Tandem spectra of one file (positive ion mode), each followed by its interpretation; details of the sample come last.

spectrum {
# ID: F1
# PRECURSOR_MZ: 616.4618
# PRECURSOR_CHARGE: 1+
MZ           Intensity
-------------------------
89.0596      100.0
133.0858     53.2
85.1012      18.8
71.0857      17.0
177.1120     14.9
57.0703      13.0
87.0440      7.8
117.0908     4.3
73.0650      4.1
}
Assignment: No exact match. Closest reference: Polidocanol, CCCCCCCCCCCCOCCOCCOCCOCCOCCOCCOCCOCCOCCO ([M+NH4]+ 600.4681), shifted by +15.9949 (+O). Likely C30H62O11, observed as [M+NH4]+. Most simply an extra oxygen (hydroxylated or oxidized form), position undetermined. The link is tentative. Retention time: 371 s.
Assigned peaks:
  m/z 177.1120 C8H17O4+
  m/z 133.0858 C6H13O3+
  m/z 117.0908 C6H13O2+
  m/z 89.0596 C4H9O2+
  m/z 87.0440 C4H7O2+
  m/z 85.1012 C6H13+
  m/z 73.0650 C4H9O+
  m/z 71.0857 C5H11+
  m/z 57.0703 C4H9+

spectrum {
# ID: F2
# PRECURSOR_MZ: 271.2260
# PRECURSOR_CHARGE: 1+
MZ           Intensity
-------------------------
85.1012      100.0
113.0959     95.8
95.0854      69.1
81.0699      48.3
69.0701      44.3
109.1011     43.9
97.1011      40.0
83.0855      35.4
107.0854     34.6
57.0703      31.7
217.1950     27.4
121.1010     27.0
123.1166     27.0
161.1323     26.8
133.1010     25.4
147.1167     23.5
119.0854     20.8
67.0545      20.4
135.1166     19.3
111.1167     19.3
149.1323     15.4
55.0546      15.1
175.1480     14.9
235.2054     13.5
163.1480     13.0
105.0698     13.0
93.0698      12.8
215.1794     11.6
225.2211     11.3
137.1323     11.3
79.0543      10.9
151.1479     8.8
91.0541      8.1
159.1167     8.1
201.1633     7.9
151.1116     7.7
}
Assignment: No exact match. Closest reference: FA 18:1;O2 ([M+H]+ 315.2530), shifted by -44.0262 (-C2H4O). Likely C16H30O3, observed as [M+H]+. The formula is firmer than the structure. Retention time: 380 s.
Assigned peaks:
  m/z 235.2054 C16H27O+ (2 H2O lost)
  m/z 217.1950 C16H25+ (3 H2O lost)
  m/z 151.1479 C11H19+
  m/z 149.1323 C11H17+
  m/z 147.1167 C11H15+
  m/z 137.1323 C10H17+
  m/z 135.1166 C10H15+
  m/z 133.1010 C10H13+
  m/z 123.1166 C9H15+
  m/z 119.0854 C9H11+
  m/z 113.0959 C7H13O+
  m/z 109.1011 C8H13+
  m/z 107.0854 C8H11+
  m/z 97.1011 C7H13+
  m/z 95.0854 C7H11+
  m/z 93.0698 C7H9+
  m/z 91.0541 C7H7+
  m/z 85.1012 C6H13+
  m/z 83.0855 C6H11+
  m/z 81.0699 C6H9+
  m/z 79.0543 C6H7+
  m/z 69.0701 C5H9+
  m/z 67.0545 C5H7+
  m/z 57.0703 C4H9+
  m/z 55.0546 C4H7+

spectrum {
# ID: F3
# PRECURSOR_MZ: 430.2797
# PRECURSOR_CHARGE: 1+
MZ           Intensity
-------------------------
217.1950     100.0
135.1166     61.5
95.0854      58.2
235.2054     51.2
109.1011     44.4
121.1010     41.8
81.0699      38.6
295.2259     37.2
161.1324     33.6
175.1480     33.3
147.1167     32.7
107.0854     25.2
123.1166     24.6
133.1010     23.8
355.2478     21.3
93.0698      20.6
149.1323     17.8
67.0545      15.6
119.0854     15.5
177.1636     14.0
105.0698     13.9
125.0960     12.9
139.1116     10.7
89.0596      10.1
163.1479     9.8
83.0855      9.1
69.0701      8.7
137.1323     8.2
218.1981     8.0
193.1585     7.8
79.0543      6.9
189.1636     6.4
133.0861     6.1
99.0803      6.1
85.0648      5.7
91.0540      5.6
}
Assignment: Tentative composition C22H40NO7+. Confidence 0.76. Retention time: 364 s.
Assigned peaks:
  m/z 355.2478 C20H35O5+ (C2H5NO2 lost)
  m/z 295.2259 C18H31O3+
  m/z 235.2054 C16H27O+
  m/z 217.1950 C16H25+
  m/z 193.1585 C13H21O+
  m/z 189.1636 C14H21+
  m/z 177.1636 C13H21+
  m/z 175.1480 C13H19+
  m/z 163.1479 C12H19+
  m/z 161.1324 C12H17+
  m/z 149.1323 C11H17+
  m/z 147.1167 C11H15+
  m/z 139.1116 C9H15O+
  m/z 137.1323 C10H17+
  m/z 135.1166 C10H15+
  m/z 133.1010 C10H13+
  m/z 133.0861 C6H13O3+
  m/z 125.0960 C8H13O+
  m/z 123.1166 C9H15+
  m/z 119.0854 C9H11+
  m/z 109.1011 C8H13+
  m/z 107.0854 C8H11+
  m/z 105.0698 C8H9+
  m/z 99.0803 C6H11O+
  m/z 95.0854 C7H11+
  m/z 93.0698 C7H9+
  m/z 91.0540 C7H7+
  m/z 89.0596 C4H9O2+
  m/z 85.0648 C5H9O+
  m/z 83.0855 C6H11+
  m/z 81.0699 C6H9+
  m/z 79.0543 C6H7+
  m/z 69.0701 C5H9+
  m/z 67.0545 C5H7+

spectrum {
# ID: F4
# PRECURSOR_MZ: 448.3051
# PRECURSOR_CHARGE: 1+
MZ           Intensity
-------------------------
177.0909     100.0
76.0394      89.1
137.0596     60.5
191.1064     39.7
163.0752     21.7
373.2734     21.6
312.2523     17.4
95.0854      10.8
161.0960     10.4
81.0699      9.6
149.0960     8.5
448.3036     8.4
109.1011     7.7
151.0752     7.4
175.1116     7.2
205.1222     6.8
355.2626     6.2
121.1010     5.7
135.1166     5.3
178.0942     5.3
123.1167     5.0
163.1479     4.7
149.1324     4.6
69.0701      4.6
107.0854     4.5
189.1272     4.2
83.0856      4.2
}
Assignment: Ion formula C26H42NO5+; adduct and structure open. Confidence 0.94. Retention time: 378 s.
Assigned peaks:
  m/z 448.3036 C26H42NO5+ precursor
  m/z 373.2734 C24H37O3+ (C2H5NO2 lost)
  m/z 355.2626 C24H35O2+ (C2H7NO3 lost)
  m/z 312.2523 C18H34NO3+
  m/z 205.1222 C13H17O2+
  m/z 191.1064 C12H15O2+
  m/z 189.1272 C13H17O+
  m/z 177.0909 C11H13O2+
  m/z 175.1116 C12H15O+
  m/z 163.1479 C12H19+
  m/z 163.0752 C10H11O2+
  m/z 161.0960 C11H13O+
  m/z 151.0752 C9H11O2+
  m/z 149.1324 C11H17+
  m/z 149.0960 C10H13O+
  m/z 137.0596 C8H9O2+
  m/z 135.1166 C10H15+
  m/z 123.1167 C9H15+
  m/z 109.1011 C8H13+
  m/z 107.0854 C8H11+
  m/z 95.0854 C7H11+
  m/z 83.0856 C6H11+
  m/z 81.0699 C6H9+
  m/z 76.0394 C2H6NO2+
  m/z 69.0701 C5H9+

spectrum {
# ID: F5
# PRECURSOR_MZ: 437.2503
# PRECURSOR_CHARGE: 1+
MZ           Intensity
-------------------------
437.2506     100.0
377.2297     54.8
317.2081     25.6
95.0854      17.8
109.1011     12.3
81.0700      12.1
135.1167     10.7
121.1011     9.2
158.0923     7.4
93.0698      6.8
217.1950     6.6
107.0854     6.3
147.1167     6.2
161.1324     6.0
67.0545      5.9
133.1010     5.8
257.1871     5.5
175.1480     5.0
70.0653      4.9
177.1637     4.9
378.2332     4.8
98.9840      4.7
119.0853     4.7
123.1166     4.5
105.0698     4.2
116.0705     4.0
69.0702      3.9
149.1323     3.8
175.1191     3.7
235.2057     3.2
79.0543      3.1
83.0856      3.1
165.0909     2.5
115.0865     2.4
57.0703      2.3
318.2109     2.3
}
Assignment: Ion C22H38NaO7+, likely [M+Na]+ of C22H38O7; structure open. Confidence 0.96. Retention time: 369 s.
Assigned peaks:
  m/z 437.2506 C22H38NaO7+ precursor
  m/z 377.2297 C20H34NaO5+ (C2H4O2 lost)
  m/z 317.2081 C18H30NaO3+
  m/z 257.1871 C16H26NaO+
  m/z 235.2057 C16H27O+
  m/z 217.1950 C16H25+
  m/z 177.1637 C13H21+
  m/z 175.1480 C13H19+
  m/z 165.0909 C10H13O2+
  m/z 161.1324 C12H17+
  m/z 149.1323 C11H17+
  m/z 147.1167 C11H15+
  m/z 135.1167 C10H15+
  m/z 133.1010 C10H13+
  m/z 123.1166 C9H15+
  m/z 119.0853 C9H11+
  m/z 109.1011 C8H13+
  m/z 107.0854 C8H11+
  m/z 105.0698 C8H9+
  m/z 95.0854 C7H11+
  m/z 93.0698 C7H9+
  m/z 83.0856 C6H11+
  m/z 81.0700 C6H9+
  m/z 79.0543 C6H7+
  m/z 69.0702 C5H9+
  m/z 67.0545 C5H7+
  m/z 57.0703 C4H9+

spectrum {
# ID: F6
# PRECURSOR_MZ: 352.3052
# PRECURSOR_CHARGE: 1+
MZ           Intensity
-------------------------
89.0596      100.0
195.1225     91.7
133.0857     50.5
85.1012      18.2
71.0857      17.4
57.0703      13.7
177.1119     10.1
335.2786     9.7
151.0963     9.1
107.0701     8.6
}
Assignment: Ion C18H42NO5+, likely [M+NH4]+ of C18H38O5; structure open. Class: Organooxygen compounds. Confidence 0.97. Retention time: 371 s.
Assigned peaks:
  m/z 335.2786 C18H39O5+ (NH3 lost)
  m/z 195.1225 C8H19O5+
  m/z 151.0963 C6H15O4+
  m/z 107.0701 C4H11O3+
  m/z 85.1012 C6H13+
  m/z 71.0857 C5H11+
  m/z 57.0703 C4H9+
Ranked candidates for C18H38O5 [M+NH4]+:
  2-[2-[2-(2-decoxyethoxy)ethoxy]ethoxy]ethanol, CCCCCCCCCCOCCOCCOCCOCCO, p=0.37
  2-[2-[2-[2-(8-methylnonoxy)ethoxy]ethoxy]ethoxy]ethanol, CC(C)CCCCCCCOCCOCCOCCOCCO, p=0.05
  other, p=0.58

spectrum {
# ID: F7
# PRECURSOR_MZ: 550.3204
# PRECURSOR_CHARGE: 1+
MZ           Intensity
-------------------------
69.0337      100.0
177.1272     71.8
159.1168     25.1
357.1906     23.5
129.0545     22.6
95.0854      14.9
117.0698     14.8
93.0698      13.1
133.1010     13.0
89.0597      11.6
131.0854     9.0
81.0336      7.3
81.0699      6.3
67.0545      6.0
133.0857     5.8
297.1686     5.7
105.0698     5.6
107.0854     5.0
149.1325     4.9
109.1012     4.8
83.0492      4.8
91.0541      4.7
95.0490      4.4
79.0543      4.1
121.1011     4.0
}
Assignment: Ion C26H48NO11+, likely [M+NH4]+ of C26H44O11; structure open. Confidence 0.94. Retention time: 367 s.
Assigned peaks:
  m/z 357.1906 C18H29O7+
  m/z 297.1686 C16H25O5+
  m/z 177.1272 C12H17O+
  m/z 159.1168 C12H15+
  m/z 149.1325 C11H17+
  m/z 133.1010 C10H13+
  m/z 133.0857 C6H13O3+
  m/z 131.0854 C10H11+
  m/z 129.0545 C6H9O3+
  m/z 117.0698 C9H9+
  m/z 109.1012 C8H13+
  m/z 107.0854 C8H11+
  m/z 105.0698 C8H9+
  m/z 95.0854 C7H11+
  m/z 95.0490 C6H7O+
  m/z 93.0698 C7H9+
  m/z 91.0541 C7H7+
  m/z 89.0597 C4H9O2+
  m/z 83.0492 C5H7O+
  m/z 81.0699 C6H9+
  m/z 81.0336 C5H5O+
  m/z 79.0543 C6H7+
  m/z 69.0337 C4H5O+
  m/z 67.0545 C5H7+

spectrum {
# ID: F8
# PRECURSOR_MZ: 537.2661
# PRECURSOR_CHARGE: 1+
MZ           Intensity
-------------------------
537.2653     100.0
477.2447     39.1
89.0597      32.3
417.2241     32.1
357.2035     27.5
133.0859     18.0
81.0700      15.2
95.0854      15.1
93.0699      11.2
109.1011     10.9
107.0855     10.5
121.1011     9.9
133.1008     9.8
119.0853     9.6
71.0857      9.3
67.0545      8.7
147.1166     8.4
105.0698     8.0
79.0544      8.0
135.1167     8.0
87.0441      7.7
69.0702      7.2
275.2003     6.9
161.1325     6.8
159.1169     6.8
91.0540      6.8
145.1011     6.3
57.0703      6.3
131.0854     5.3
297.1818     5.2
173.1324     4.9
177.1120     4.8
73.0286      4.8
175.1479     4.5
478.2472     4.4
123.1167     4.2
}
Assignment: Ion C26H42NaO10+, likely [M+Na]+ of C26H42O10; structure open. Confidence 0.98. Retention time: 366 s.
Assigned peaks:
  m/z 537.2653 C26H42NaO10+ precursor
  m/z 477.2447 C24H38NaO8+ (C2H4O2 lost)
  m/z 417.2241 C22H34NaO6+
  m/z 357.2035 C20H30NaO4+
  m/z 297.1818 C18H26NaO2+
  m/z 275.2003 C18H27O2+
  m/z 177.1120 C8H17O4+
  m/z 175.1479 C13H19+
  m/z 173.1324 C13H17+
  m/z 161.1325 C12H17+
  m/z 159.1169 C12H15+
  m/z 147.1166 C11H15+
  m/z 145.1011 C11H13+
  m/z 135.1167 C10H15+
  m/z 133.1008 C10H13+
  m/z 133.0859 C6H13O3+
  m/z 131.0854 C10H11+
  m/z 123.1167 C9H15+
  m/z 119.0853 C9H11+
  m/z 109.1011 C8H13+
  m/z 107.0855 C8H11+
  m/z 105.0698 C8H9+
  m/z 95.0854 C7H11+
  m/z 93.0699 C7H9+
  m/z 91.0540 C7H7+
  m/z 89.0597 C4H9O2+
  m/z 87.0441 C4H7O2+
  m/z 81.0700 C6H9+
  m/z 79.0544 C6H7+
  m/z 73.0286 C3H5O2+
  m/z 71.0857 C5H11+
  m/z 69.0702 C5H9+
  m/z 67.0545 C5H7+
  m/z 57.0703 C4H9+

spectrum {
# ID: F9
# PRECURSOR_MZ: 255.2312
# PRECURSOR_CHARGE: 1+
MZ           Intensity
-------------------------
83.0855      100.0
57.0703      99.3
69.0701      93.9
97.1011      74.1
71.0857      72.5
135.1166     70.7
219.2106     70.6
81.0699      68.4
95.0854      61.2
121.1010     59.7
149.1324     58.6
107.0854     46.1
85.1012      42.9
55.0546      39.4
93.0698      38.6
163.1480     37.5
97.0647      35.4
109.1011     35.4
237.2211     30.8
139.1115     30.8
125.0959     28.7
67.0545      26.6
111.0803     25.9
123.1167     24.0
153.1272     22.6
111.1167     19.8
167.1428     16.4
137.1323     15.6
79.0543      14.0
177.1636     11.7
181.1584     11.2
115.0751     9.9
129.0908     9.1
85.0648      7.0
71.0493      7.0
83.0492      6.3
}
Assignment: Ion formula C16H31O2+; adduct and structure open. Class: Fatty Acyls. Confidence 1.00. Retention time: 369 s.
Assigned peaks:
  m/z 237.2211 C16H29O+ (H2O lost)
  m/z 219.2106 C16H27+ (2 H2O lost)
  m/z 181.1584 C12H21O+ (C4H10O lost)
  m/z 177.1636 C13H21+ (C3H10O2 lost)
  m/z 167.1428 C11H19O+ (C5H12O lost)
  m/z 153.1272 C10H17O+
  m/z 139.1115 C9H15O+
  m/z 137.1323 C10H17+
  m/z 135.1166 C10H15+
  m/z 129.0908 C7H13O2+
  m/z 125.0959 C8H13O+
  m/z 123.1167 C9H15+
  m/z 115.0751 C6H11O2+
  m/z 111.1167 C8H15+
  m/z 111.0803 C7H11O+
  m/z 109.1011 C8H13+
  m/z 107.0854 C8H11+
  m/z 97.1011 C7H13+
  m/z 97.0647 C6H9O+
  m/z 95.0854 C7H11+
  m/z 93.0698 C7H9+
  m/z 85.1012 C6H13+
  m/z 85.0648 C5H9O+
  m/z 83.0855 C6H11+
  m/z 83.0492 C5H7O+
  m/z 81.0699 C6H9+
  m/z 79.0543 C6H7+
  m/z 71.0857 C5H11+
  m/z 71.0493 C4H7O+
  m/z 69.0701 C5H9+
  m/z 67.0545 C5H7+
  m/z 57.0703 C4H9+
  m/z 55.0546 C4H7+

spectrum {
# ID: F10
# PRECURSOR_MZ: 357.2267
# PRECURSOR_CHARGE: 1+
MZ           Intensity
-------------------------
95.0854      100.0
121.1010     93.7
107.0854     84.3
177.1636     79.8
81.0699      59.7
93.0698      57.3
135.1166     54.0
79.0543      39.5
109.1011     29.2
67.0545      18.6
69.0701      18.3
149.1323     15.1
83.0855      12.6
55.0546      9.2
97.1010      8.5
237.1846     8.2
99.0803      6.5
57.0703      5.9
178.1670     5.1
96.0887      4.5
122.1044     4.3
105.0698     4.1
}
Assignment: Ion C19H33O6+, likely [M+H]+ of C19H32O6; structure open. Confidence 0.98. Retention time: 362 s.
Assigned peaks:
  m/z 237.1846 C15H25O2+
  m/z 177.1636 C13H21+
  m/z 149.1323 C11H17+
  m/z 135.1166 C10H15+
  m/z 109.1011 C8H13+
  m/z 107.0854 C8H11+
  m/z 105.0698 C8H9+
  m/z 99.0803 C6H11O+
  m/z 97.1010 C7H13+
  m/z 95.0854 C7H11+
  m/z 93.0698 C7H9+
  m/z 83.0855 C6H11+
  m/z 81.0699 C6H9+
  m/z 79.0543 C6H7+
  m/z 69.0701 C5H9+
  m/z 67.0545 C5H7+
  m/z 57.0703 C4H9+
  m/z 55.0546 C4H7+

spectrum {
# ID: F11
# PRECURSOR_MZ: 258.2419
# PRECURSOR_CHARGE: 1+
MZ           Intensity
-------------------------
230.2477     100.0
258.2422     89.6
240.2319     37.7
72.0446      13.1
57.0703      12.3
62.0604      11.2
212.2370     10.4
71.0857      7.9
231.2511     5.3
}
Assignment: Ion C15H32NO2+, likely [M+H]+ of C15H31NO2; structure open. Confidence 0.93. Retention time: 376 s.
Assigned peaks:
  m/z 258.2422 C15H32NO2+ precursor
  m/z 240.2319 C15H30NO+ (H2O lost)
  m/z 230.2477 C14H32NO+ (CO lost)
  m/z 212.2370 C14H30N+ (CH2O2 lost)
  m/z 72.0446 C3H6NO+
  m/z 71.0857 C5H11+
  m/z 62.0604 C2H8NO+
  m/z 57.0703 C4H9+
Ranked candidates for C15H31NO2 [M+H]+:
  CCCCCCCCCCCCN(C=O)CCO (in silico), p=0.20
  other, p=0.80

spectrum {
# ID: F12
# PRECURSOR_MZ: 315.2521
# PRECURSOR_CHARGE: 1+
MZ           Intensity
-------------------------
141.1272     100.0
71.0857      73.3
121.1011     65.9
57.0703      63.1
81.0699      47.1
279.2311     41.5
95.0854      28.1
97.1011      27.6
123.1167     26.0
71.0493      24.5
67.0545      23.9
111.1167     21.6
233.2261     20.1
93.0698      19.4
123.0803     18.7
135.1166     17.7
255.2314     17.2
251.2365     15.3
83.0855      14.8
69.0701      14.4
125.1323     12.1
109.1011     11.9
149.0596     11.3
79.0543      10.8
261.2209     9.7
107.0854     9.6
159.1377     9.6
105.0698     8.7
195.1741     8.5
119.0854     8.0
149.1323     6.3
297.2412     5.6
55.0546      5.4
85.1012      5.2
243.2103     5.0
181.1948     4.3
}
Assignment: Ion C18H35O4+, likely [M+H]+ of C18H34O4; structure open. Confidence 0.94. Retention time: 369 s.
Assigned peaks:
  m/z 297.2412 C18H33O3+ (H2O lost)
  m/z 279.2311 C18H31O2+ (2 H2O lost)
  m/z 261.2209 C18H29O+ (3 H2O lost)
  m/z 255.2314 C16H31O2+ (C2H4O2 lost)
  m/z 251.2365 C17H31O+ (CH2O2 + H2O lost)
  m/z 243.2103 C18H27+ (H8O4 lost)
  m/z 233.2261 C17H29+ (CH6O4 lost)
  m/z 195.1741 C13H23O+
  m/z 181.1948 C13H25+
  m/z 159.1377 C9H19O2+
  m/z 149.1323 C11H17+
  m/z 141.1272 C9H17O+
  m/z 135.1166 C10H15+
  m/z 125.1323 C9H17+
  m/z 123.1167 C9H15+
  m/z 123.0803 C8H11O+
  m/z 119.0854 C9H11+
  m/z 111.1167 C8H15+
  m/z 109.1011 C8H13+
  m/z 107.0854 C8H11+
  m/z 105.0698 C8H9+
  m/z 97.1011 C7H13+
  m/z 95.0854 C7H11+
  m/z 93.0698 C7H9+
  m/z 85.1012 C6H13+
  m/z 83.0855 C6H11+
  m/z 81.0699 C6H9+
  m/z 79.0543 C6H7+
  m/z 71.0857 C5H11+
  m/z 71.0493 C4H7O+
  m/z 69.0701 C5H9+
  m/z 67.0545 C5H7+
  m/z 57.0703 C4H9+
  m/z 55.0546 C4H7+

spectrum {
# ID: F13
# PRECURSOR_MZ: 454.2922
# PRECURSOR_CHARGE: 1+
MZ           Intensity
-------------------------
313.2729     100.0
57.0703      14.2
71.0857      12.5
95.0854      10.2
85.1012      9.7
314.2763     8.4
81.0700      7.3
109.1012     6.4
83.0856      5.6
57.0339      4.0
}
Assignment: Fragments are those of a lysophosphatidylethanolamine. Mass fits LPE 16:0, C21H44NO7P, as [M+H]+. Retention time: 364 s.
Assigned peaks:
  m/z 313.2729 C19H37O3+
  m/z 109.1012 C8H13+
  m/z 95.0854 C7H11+
  m/z 85.1012 C6H13+
  m/z 83.0856 C6H11+
  m/z 81.0700 C6H9+
  m/z 71.0857 C5H11+
  m/z 57.0703 C4H9+
  m/z 57.0339 C3H5O+

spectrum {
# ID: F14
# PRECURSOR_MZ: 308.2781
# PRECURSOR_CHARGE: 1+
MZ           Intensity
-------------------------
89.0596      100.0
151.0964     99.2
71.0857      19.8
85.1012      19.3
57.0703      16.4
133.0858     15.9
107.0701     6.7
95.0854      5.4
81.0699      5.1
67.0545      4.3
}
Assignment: Ion C16H38NO4+, likely [M+NH4]+ of C16H34O4; structure open. Confidence 0.96. Retention time: 370 s.
Assigned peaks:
  m/z 151.0964 C6H15O4+
  m/z 107.0701 C4H11O3+
  m/z 95.0854 C7H11+
  m/z 85.1012 C6H13+
  m/z 81.0699 C6H9+
  m/z 71.0857 C5H11+
  m/z 67.0545 C5H7+
  m/z 57.0703 C4H9+
Ranked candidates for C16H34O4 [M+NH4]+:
  2-[2-(2-decoxyethoxy)ethoxy]ethanol, CCCCCCCCCCOCCOCCOCCO, p=0.49
  2-[2-[2-(8-methylnonoxy)ethoxy]ethoxy]ethanol, CC(C)CCCCCCCOCCOCCOCCO, p=0.14
  2-[2-[2-(3-methylnonoxy)ethoxy]ethoxy]ethanol, CCCCCCC(C)CCOCCOCCOCCO, p=0.06
  2-[2-[2-(7-methylnonoxy)ethoxy]ethoxy]ethanol, CCC(C)CCCCCCOCCOCCOCCO, p=0.04
  other, p=0.27

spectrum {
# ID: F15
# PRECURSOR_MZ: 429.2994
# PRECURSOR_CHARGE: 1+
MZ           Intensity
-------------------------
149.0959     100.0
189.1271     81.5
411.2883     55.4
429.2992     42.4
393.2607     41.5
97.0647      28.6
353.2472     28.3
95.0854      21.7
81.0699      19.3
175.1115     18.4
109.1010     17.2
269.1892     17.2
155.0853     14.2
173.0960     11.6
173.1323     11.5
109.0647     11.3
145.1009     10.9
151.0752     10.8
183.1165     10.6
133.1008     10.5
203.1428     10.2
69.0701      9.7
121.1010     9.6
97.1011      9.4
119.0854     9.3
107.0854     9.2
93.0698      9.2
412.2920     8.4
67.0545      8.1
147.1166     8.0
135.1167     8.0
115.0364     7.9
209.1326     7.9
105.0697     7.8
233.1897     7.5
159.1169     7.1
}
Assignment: Ion formula C27H41O4+; adduct and structure open. Confidence 0.99. Retention time: 368 s.
Assigned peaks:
  m/z 429.2992 C27H41O4+ precursor
  m/z 411.2883 C27H39O3+ (H2O lost)
  m/z 353.2472 C24H33O2+ (C3H8O2 lost)
  m/z 269.1892 C19H25O+
  m/z 233.1897 C16H25O+
  m/z 209.1326 C16H17+
  m/z 203.1428 C14H19O+
  m/z 189.1271 C13H17O+
  m/z 183.1165 C14H15+
  m/z 175.1115 C12H15O+
  m/z 173.1323 C13H17+
  m/z 173.0960 C12H13O+
  m/z 159.1169 C12H15+
  m/z 155.0853 C12H11+
  m/z 151.0752 C9H11O2+
  m/z 149.0959 C10H13O+
  m/z 147.1166 C11H15+
  m/z 145.1009 C11H13+
  m/z 135.1167 C10H15+
  m/z 133.1008 C10H13+
  m/z 119.0854 C9H11+
  m/z 109.1010 C8H13+
  m/z 109.0647 C7H9O+
  m/z 107.0854 C8H11+
  m/z 105.0697 C8H9+
  m/z 97.1011 C7H13+
  m/z 97.0647 C6H9O+
  m/z 95.0854 C7H11+
  m/z 93.0698 C7H9+
  m/z 81.0699 C6H9+
  m/z 69.0701 C5H9+
  m/z 67.0545 C5H7+

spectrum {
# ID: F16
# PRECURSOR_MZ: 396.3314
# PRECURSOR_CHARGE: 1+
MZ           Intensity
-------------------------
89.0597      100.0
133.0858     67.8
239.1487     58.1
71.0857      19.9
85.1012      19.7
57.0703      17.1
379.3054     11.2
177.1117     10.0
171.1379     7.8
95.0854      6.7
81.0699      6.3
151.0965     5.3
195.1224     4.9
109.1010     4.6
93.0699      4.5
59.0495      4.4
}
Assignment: Ion C20H46NO6+, likely [M+NH4]+ of C20H42O6; structure open. Confidence 0.95. Retention time: 368 s.
Assigned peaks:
  m/z 379.3054 C20H43O6+ (NH3 lost)
  m/z 239.1487 C10H23O6+
  m/z 195.1224 C8H19O5+
  m/z 177.1117 C8H17O4+
  m/z 171.1379 C10H19O2+
  m/z 151.0965 C6H15O4+
  m/z 133.0858 C6H13O3+
  m/z 109.1010 C8H13+
  m/z 95.0854 C7H11+
  m/z 93.0699 C7H9+
  m/z 89.0597 C4H9O2+
  m/z 85.1012 C6H13+
  m/z 81.0699 C6H9+
  m/z 71.0857 C5H11+
  m/z 59.0495 C3H7O+
  m/z 57.0703 C4H9+
Ranked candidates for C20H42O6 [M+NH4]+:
  2-[2-[2-[2-(2-decoxyethoxy)ethoxy]ethoxy]ethoxy]ethanol, CCCCCCCCCCOCCOCCOCCOCCOCCO, p=0.52
  CCCCC(C)CCCCOCCOCCOCCOCCOCCO, p=0.06
  CCCCCCC(C)CCOCCOCCOCCOCCOCCO, p=0.05
  CC(C)CCCCCCCOCCOCCOCCOCCOCCO, p=0.04
  CCCCCC(C)CCCOCCOCCOCCOCCOCCO, p=0.04
  other, p=0.29

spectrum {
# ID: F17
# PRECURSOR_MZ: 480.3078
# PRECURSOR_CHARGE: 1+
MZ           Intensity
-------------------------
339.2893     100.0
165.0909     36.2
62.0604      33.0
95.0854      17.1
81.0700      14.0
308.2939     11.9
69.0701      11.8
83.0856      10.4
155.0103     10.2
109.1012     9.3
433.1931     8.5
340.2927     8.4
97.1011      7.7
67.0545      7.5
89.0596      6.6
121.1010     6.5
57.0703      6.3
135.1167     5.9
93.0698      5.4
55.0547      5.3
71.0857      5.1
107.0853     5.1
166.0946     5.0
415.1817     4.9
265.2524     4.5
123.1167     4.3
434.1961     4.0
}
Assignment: lysophosphatidylethanolamine; LPE 18:1; C23H46NO7P; [M+H]+. Double-bond position and branching are not determined. Retention time: 379 s.
Assigned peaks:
  m/z 339.2893 C21H39O3+
  m/z 308.2939 C20H38NO+
  m/z 265.2524 C18H33O+
  m/z 165.0909 C10H13O2+
  m/z 155.0103 C3H8O5P+
  m/z 135.1167 C10H15+
  m/z 123.1167 C9H15+
  m/z 109.1012 C8H13+
  m/z 107.0853 C8H11+
  m/z 97.1011 C7H13+
  m/z 95.0854 C7H11+
  m/z 93.0698 C7H9+
  m/z 89.0596 C4H9O2+
  m/z 83.0856 C6H11+
  m/z 81.0700 C6H9+
  m/z 71.0857 C5H11+
  m/z 69.0701 C5H9+
  m/z 67.0545 C5H7+
  m/z 62.0604 C2H8NO+
  m/z 57.0703 C4H9+
  m/z 55.0547 C4H7+

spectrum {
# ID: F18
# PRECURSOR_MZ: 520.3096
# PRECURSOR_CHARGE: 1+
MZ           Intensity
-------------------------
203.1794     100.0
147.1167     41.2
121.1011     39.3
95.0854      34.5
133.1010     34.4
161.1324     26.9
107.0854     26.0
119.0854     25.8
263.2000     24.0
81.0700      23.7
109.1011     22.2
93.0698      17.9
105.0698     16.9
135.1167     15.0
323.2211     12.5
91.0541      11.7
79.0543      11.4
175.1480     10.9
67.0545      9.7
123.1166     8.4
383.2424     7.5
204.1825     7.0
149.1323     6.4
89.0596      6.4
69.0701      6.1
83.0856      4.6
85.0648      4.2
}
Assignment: Ion C25H46NO10+; neutral C25H42O10, RDBE 5; structure open. Retention time: 365 s.
Assigned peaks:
  m/z 383.2424 C21H35O6+
  m/z 323.2211 C19H31O4+
  m/z 263.2000 C17H27O2+
  m/z 203.1794 C15H23+
  m/z 175.1480 C13H19+
  m/z 161.1324 C12H17+
  m/z 149.1323 C11H17+
  m/z 147.1167 C11H15+
  m/z 135.1167 C10H15+
  m/z 133.1010 C10H13+
  m/z 123.1166 C9H15+
  m/z 119.0854 C9H11+
  m/z 109.1011 C8H13+
  m/z 107.0854 C8H11+
  m/z 105.0698 C8H9+
  m/z 95.0854 C7H11+
  m/z 93.0698 C7H9+
  m/z 91.0541 C7H7+
  m/z 89.0596 C4H9O2+
  m/z 85.0648 C5H9O+
  m/z 83.0856 C6H11+
  m/z 81.0700 C6H9+
  m/z 79.0543 C6H7+
  m/z 69.0701 C5H9+
  m/z 67.0545 C5H7+

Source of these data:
Organism: Homo sapiens
MS platform: Q Exactive
Study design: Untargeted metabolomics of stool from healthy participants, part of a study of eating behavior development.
Method: C18 RP-UHPLC, Q Exactive, positive mode
Material: stool
Clinical group: healthy
Extract: ethanol-water (9:1)
Study: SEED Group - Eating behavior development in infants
Keywords: Metabolomics
